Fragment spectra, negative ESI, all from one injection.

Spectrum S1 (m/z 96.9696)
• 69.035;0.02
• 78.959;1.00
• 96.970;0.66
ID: The ion is H2O4P-. Possibly formed in the source. Elutes at 4.7 min. CE 30.

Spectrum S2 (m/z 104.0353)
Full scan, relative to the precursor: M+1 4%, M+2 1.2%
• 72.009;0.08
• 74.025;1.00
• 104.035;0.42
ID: Fragment formulas: 74.025 C2H4NO2-, 72.009 C2H2NO2-. [M-H]- of C3H7NO3: SERINE, NC(CO)C(=O)O. Class: Carboxylic acids and derivatives. Elutes at 4.7 min. CE 50.
Structure candidates for C3H7NO3 [M-H]-, most likely first: 91% SERINE, NC(CO)C(=O)O | 9% something else

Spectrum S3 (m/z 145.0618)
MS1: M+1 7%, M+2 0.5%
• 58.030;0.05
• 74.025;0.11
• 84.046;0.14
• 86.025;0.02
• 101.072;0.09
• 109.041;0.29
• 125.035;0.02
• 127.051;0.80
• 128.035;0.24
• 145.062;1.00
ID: Neutral losses: H2O (water) to 127.051, H4O2 (two waters) to 109.041. Glutamine, C5H10N2O3, [M-H]-, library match (level 2). SMILES NC(=O)CCC(N)C(=O)O Ambiguous: Ala-gly (CC(N)C(=O)NCC(=O)O) fits too. Elutes at 4.6 min. CE 30.

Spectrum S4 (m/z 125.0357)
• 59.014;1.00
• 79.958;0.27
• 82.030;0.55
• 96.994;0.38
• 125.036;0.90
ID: Ion C5H5N2O2-, likely [M-H]- of C5H6N2O2; structure open. Elutes at 4.6 min. CE 30.
Structure candidates for C5H6N2O2 [M-H]-, most likely first: 32% Thymine, Cc1cnc(O)nc1O | 11% 6-methyl-1H-pyrimidine-2,4-dione, Cc1cc(=O)[nH]c(=O)[nH]1 | 6% 1,5-dihydro-1,3-diazepine-2,4-dione, O=C1CC=CNC(=O)N1 | 4% 4-ethenyl-5-hydroxy-1,3-dihydroimidazol-2-one, C=Cc1[nH]c(=O)[nH]c1O | 47% something else

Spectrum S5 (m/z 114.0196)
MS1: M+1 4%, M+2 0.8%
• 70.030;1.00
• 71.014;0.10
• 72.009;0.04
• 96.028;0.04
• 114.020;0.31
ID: Main product ions: 72.009 C2H2NO2-, 71.014 C3H3O2-, 70.030 C3H4NO-. Ion C4H4NO3-, likely [M-H]- of C4H5NO3; structure open. Elutes at 4.6 min. CE 40.
Structure candidates for C4H5NO3 [M-H]-, most likely first: 19% Maleamic acid, NC(=O)C=CC(=O)O | 13% 4-oxoazetidine-2-carboxylic acid, O=C1CC(C(=O)O)N1 | 3% 3-aminooxolane-2,5-dione, NC1CC(=O)OC1=O | 65% something else

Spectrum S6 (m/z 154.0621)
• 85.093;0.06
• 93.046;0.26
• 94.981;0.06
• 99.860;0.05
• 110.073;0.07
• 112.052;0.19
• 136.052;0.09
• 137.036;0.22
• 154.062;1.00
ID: The ion is C6H8N3O2-. Elutes at 4.7 min. CE 30.

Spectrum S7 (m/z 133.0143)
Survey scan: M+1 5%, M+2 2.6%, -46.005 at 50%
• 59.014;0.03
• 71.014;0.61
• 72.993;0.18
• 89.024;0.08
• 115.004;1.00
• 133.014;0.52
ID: Putatively Malic acid (C4H6O5, [M-H]-): O=C(O)CC(O)C(=O)O Regioisomers cannot be ruled out by MS2. Elutes at 4.6 min. CE 40.

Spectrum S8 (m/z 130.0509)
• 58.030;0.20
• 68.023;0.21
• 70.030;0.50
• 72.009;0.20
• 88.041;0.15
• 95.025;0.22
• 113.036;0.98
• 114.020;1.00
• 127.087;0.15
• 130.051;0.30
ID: The ion is C5H8NO3-. Class: Carboxylic acids and derivatives. Elutes at 4.6 min. CE 40.

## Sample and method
MS platform: Thermo Orbitrap Exploris 120
Run type: pooled QC
Sample metadata: material: Colon; chromatography: HILIC; Premier ZHILIC column (2.1 × 100 mm, 1.7 μm)
Data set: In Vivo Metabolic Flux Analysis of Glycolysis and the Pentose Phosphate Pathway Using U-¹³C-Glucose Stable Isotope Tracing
